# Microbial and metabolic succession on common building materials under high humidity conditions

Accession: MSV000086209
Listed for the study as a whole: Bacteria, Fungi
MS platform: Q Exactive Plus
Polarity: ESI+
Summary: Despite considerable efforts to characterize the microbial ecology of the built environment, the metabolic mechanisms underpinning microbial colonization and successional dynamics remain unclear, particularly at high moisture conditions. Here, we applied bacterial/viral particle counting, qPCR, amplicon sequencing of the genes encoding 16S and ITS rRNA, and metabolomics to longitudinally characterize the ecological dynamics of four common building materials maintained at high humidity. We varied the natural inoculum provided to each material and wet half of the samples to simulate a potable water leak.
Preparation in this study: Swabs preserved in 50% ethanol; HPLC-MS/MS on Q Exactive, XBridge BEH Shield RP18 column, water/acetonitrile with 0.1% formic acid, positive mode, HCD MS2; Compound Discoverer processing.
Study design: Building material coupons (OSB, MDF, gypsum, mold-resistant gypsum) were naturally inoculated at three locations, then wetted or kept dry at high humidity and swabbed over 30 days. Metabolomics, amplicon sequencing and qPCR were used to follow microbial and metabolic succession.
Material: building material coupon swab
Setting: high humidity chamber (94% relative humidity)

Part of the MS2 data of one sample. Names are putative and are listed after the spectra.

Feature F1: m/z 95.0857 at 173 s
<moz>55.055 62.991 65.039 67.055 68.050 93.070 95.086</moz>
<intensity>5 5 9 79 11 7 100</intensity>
<label>"C4H7+ (loss of C3H4)" "" "C5H5+ (loss of C2H6)" "C5H7+ (loss of C2H4)" "" "" "C7H11+ (precursor)"</label>
Feature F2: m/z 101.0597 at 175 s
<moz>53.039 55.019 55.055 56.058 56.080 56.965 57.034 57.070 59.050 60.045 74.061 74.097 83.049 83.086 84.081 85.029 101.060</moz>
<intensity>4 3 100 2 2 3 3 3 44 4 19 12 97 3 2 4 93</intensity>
<label>"C4H5+ (loss of CH4O2)" "" "C4H7+ (loss of CH2O2)" "" "" "" "" "" "C3H7O+ (loss of C2H2O)" "" "" "" "C5H7O+ (loss of H2O)" "" "" "C4H5O2+ (loss of CH4)" "C5H9O2+ (precursor)"</label>
Feature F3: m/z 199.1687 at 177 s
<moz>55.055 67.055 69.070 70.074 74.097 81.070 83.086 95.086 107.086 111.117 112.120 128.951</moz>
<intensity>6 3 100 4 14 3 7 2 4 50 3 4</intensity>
<label>"C4H7+" "" "C5H9+" "" "" "" "C6H11+" "" "" "C8H15+ (loss of C4H8O2)" "" ""</label>
Feature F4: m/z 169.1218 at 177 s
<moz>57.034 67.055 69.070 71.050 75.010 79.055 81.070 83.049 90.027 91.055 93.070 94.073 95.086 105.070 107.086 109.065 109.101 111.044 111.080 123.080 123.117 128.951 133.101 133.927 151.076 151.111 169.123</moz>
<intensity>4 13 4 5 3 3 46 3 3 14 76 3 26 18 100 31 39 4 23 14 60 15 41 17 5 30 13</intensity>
<label>"" "C5H7+" "C5H9+" "C4H7O+ (loss of C6H10O)" "" "" "C6H9+ (loss of C4H8O2)" "" "" "C7H7+ (loss of C3H10O2)" "C7H9+ (loss of C3H8O2)" "" "C7H11+ (loss of C3H6O2)" "C8H9+ (loss of C2H8O2)" "C8H11+ (loss of C2H6O2)" "C7H9O+ (loss of C3H8O)" "C8H13+ (loss of C2H4O2)" "C6H7O2+ (loss of C4H10)" "C7H11O+ (loss of C3H6O)" "C8H11O+ (loss of C2H6O)" "C9H15+ (loss of CH2O2)" "" "C10H13+ (loss of 2 H2O)" "" "" "C10H15O+ (loss of H2O)" "C10H17O2+ (precursor)"</label>
Feature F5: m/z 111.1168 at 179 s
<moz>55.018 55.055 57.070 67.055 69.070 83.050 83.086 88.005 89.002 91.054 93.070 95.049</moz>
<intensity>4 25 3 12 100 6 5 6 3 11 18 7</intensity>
<label>"" "C4H7+ (loss of C4H8)" "" "C5H7+ (loss of C3H8)" "C5H9+ (loss of C3H6)" "" "C6H11+ (loss of C2H4)" "" "" "" "" ""</label>
Feature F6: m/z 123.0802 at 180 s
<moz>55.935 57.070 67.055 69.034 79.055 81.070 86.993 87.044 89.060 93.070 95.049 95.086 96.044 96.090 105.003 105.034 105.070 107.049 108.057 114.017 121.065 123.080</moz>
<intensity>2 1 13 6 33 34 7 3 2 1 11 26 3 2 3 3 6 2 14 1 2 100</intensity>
<label>"" "" "C5H7+ (loss of C3H4O)" "C4H5O+ (loss of C4H6)" "C6H7+ (loss of C2H4O)" "C6H9+ (loss of C2H2O)" "" "" "" "" "C6H7O+ (loss of C2H4)" "C7H11+ (loss of CO)" "" "" "" "" "C8H9+ (loss of H2O)" "C7H7O+ (loss of CH4)" "C7H8O+•" "" "" "C8H11O+ (precursor)"</label>
Feature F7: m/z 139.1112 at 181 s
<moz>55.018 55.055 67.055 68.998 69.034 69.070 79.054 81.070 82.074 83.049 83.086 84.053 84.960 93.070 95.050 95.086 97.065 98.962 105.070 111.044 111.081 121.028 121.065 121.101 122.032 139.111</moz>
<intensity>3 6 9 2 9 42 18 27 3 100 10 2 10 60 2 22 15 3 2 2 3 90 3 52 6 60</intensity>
<label>"" "C4H7+ (loss of C5H8O)" "C5H7+ (loss of C4H8O)" "" "C4H5O+ (loss of C5H10)" "C5H9+ (loss of C4H6O)" "C6H7+ (loss of C3H8O)" "C6H9+ (loss of C3H6O)" "" "C5H7O+ (loss of C4H8)" "C6H11+ (loss of C3H4O)" "" "" "C7H9+ (loss of C2H6O)" "" "C7H11+ (loss of C2H4O)" "C6H9O+ (loss of C3H6)" "" "" "" "" "" "" "C9H13+ (loss of H2O)" "" "C9H15O+ (precursor)"</label>
Feature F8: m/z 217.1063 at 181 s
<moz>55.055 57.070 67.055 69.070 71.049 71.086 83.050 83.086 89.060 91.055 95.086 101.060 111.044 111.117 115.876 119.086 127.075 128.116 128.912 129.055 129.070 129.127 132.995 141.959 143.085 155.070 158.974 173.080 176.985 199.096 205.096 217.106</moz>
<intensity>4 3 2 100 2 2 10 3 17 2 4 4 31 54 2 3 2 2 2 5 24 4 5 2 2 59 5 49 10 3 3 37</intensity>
<label>"C4H7+" "" "" "C5H9+" "" "" "C5H7O+" "" "C4H9O2+" "" "" "C5H9O2+" "C6H7O2+" "C8H15+" "" "" "" "" "" "C6H9O3+ (loss of C4H8O2)" "" "C8H17O+ (loss of C2O4)" "" "" "" "C8H11O3+ (loss of C2H6O2)" "" "C8H13O4+ (loss of C2H4O)" "" "" "" "C10H17O5+ (precursor)"</label>
Feature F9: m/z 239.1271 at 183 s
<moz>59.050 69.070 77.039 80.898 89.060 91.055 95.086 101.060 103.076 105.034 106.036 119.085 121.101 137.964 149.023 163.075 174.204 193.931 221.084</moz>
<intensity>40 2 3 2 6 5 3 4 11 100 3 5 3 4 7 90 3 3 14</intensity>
<label>"C3H7O+" "" "" "" "C4H9O2+" "C7H7+" "" "C5H9O2+" "C5H11O2+" "C7H5O+" "" "C9H11+" "" "" "" "C10H11O2+ (loss of C3H8O2)" "" "" ""</label>
Feature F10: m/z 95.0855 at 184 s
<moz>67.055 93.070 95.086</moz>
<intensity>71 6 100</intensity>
<label>"C5H7+ (loss of C2H4)" "" "C7H11+ (precursor)"</label>
Feature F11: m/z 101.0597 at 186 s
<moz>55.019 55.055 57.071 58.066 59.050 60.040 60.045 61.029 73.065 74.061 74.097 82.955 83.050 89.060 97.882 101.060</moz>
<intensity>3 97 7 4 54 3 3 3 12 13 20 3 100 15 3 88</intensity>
<label>"" "C4H7+ (loss of CH2O2)" "C4H9+ (loss of CO2)" "" "C3H7O+ (loss of C2H2O)" "" "" "" "C4H9O+ (loss of CO)" "" "" "" "C5H7O+ (loss of H2O)" "" "" "C5H9O2+ (precursor)"</label>
Feature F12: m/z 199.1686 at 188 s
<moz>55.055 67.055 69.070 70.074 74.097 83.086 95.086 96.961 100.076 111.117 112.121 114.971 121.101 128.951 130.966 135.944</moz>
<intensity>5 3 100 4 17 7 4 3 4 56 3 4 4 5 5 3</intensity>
<label>"C4H7+" "" "C5H9+" "" "" "C6H11+" "" "" "" "C8H15+ (loss of C4H8O2)" "" "" "" "" "" ""</label>
Feature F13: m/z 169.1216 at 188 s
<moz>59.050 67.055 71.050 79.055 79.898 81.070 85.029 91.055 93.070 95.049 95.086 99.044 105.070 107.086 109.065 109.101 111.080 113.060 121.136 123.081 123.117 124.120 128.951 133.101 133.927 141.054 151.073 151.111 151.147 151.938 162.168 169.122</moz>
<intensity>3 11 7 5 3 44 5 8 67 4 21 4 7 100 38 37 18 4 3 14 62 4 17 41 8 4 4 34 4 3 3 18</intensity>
<label>"" "C5H7+" "C4H7O+ (loss of C6H10O)" "C6H7+ (loss of C4H10O2)" "" "C6H9+ (loss of C4H8O2)" "C4H5O2+ (loss of C6H12)" "C7H7+ (loss of C3H10O2)" "C7H9+ (loss of C3H8O2)" "C6H7O+ (loss of C4H10O)" "C7H11+ (loss of C3H6O2)" "" "C8H9+ (loss of C2H8O2)" "C8H11+ (loss of C2H6O2)" "C7H9O+ (loss of C3H8O)" "C8H13+ (loss of C2H4O2)" "C7H11O+ (loss of C3H6O)" "C6H9O2+ (loss of C4H8)" "" "C8H11O+ (loss of C2H6O)" "C9H15+ (loss of CH2O2)" "" "" "C10H13+ (loss of 2 H2O)" "" "" "" "C10H15O+ (loss of H2O)" "" "" "" "C10H17O2+ (precursor)"</label>
Feature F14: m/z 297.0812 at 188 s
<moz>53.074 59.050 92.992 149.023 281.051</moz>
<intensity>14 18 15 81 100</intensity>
<label>"" "C3H7O+" "" "" "C11H9F3N2NaO2+ (loss of CH4)"</label>
Feature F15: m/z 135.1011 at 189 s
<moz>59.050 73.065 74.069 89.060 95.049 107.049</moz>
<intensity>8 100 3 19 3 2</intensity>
<label>"C3H7O+ (loss of C3H8O2)" "C4H9O+ (loss of C2H6O2)" "" "C4H9O2+ (loss of C2H6O)" "" ""</label>
Feature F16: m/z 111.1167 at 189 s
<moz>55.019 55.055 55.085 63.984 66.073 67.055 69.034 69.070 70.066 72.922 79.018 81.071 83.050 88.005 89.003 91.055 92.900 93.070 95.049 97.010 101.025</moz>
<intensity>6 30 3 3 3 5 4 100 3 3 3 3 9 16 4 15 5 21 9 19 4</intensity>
<label>"" "C4H7+ (loss of C4H8)" "" "" "" "C5H7+ (loss of C3H8)" "" "C5H9+ (loss of C3H6)" "" "" "" "" "" "" "" "" "" "" "" "" ""</label>
Feature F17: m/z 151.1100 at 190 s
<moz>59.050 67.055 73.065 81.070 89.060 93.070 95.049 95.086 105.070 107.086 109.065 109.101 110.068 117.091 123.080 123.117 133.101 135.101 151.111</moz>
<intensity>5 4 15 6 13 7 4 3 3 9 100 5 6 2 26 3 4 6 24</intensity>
<label>"C3H7O+ (loss of C7H8)" "" "C4H9O+ (loss of C6H6)" "C6H9+ (loss of C4H6O)" "" "C7H9+ (loss of C3H6O)" "" "" "" "C8H11+ (loss of C2H4O)" "C7H9O+ (loss of C3H6)" "C8H13+ (loss of C2H2O)" "" "" "C8H11O+ (loss of C2H4)" "" "" "" "C10H15O+ (precursor)"</label>
Feature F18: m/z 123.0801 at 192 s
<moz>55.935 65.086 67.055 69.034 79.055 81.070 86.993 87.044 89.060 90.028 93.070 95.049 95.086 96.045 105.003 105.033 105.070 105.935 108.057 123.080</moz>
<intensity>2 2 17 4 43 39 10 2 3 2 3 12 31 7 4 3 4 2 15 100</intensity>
<label>"" "" "C5H7+ (loss of C3H4O)" "C4H5O+ (loss of C4H6)" "C6H7+ (loss of C2H4O)" "C6H9+ (loss of C2H2O)" "" "" "" "" "C7H9+ (loss of CH2O)" "C6H7O+ (loss of C2H4)" "C7H11+ (loss of CO)" "" "" "" "C8H9+ (loss of H2O)" "" "C7H8O+•" "C8H11O+ (precursor)"</label>

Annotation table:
F1 (95.0857): Composition C7H11+; not identified further.
F2 (101.0597): C5H9O2+; most likely C5H8O2 as [M+H]+. No structure assigned.
Chance of each structure for C5H8O2 [M+H]+: Acetylacetone, CC(=O)CC(C)=O, p=0.35 | 4-Oxopentanal, CC(=O)CCC=O, p=0.10 | Glutaraldehyde, O=CCCCC=O, p=0.09 | something else, p=0.46
F3 (199.1687): C12H23O2+; most likely C12H22O2 as [M+H]+. No structure assigned.
F4 (169.1218): C10H17O2+; most likely C10H16O2 as [M+H]+. No structure assigned.
F5 (111.1168): Composition C8H15+; not identified further.
F6 (123.0802): Composition C8H11O+; not identified further. Likely class: Phenols.
F7 (139.1112): Composition C9H15O+; not identified further. Likely class: Fatty Acyls.
F8 (217.1063): C10H17O5+; most likely C10H16O5 as [M+H]+. No structure assigned.
Chance of each structure: Lactone G (AA-DEG), O=C1CCCCC(=O)OCCOCCO1 as [M+H]+, p=0.30 | bis(2-hydroxyethyl) hexanedioate, O=C(CCCCC(=O)OCCO)OCCO as [M+H-H2O]+, p=0.10 | 6-[2-(2-hydroxyethoxy)ethoxy]-6-oxohexanoic acid, O=C(O)CCCCC(=O)OCCOCCO as [M+H-H2O]+, p=0.03 | something else, p=0.57
F9 (239.1271): C13H19O4+; most likely C13H18O4 as [M+H]+. No structure assigned.
Chance of each structure for C13H18O4 [M+H]+: 2-[2-(2-methoxyethoxy)ethoxy]-1-phenylethanone, COCCOCCOCC(=O)c1ccccc1, p=0.14 | 1-(2-hydroxypropoxy)propan-2-yl benzoate, CC(O)COCC(C)OC(=O)c1ccccc1, p=0.09 | something else, p=0.77
F10 (95.0855): Composition C7H11+; not identified further.
F11 (101.0597): Composition C5H9O2+; not identified further.
F12 (199.1686): Composition C12H23O2+; not identified further.
F13 (169.1216): C10H17O2+; most likely C10H16O2 as [M+H]+. No structure assigned.
F14 (297.0812): Best structure, with high confidence: Fluzinamide, CNC(=O)N1CC(Oc2cccc(C(F)(F)F)c2)C1 (C12H13F3N2O2, [M+Na]+).
Chance of each structure for C12H13F3N2O2 [M+Na]+: Fluzinamide, CNC(=O)N1CC(Oc2cccc(C(F)(F)F)c2)C1, p=0.95 | something else, p=0.05
F15 (135.1011): Composition C6H15O3+; not identified further. Likely class: Organooxygen compounds.
F16 (111.1167): Composition C8H15+; not identified further.
F17 (151.1100): Composition C10H15O+; not identified further. May be an in-source fragment of F13.
F18 (123.0801): Composition C8H11O+; not identified further.
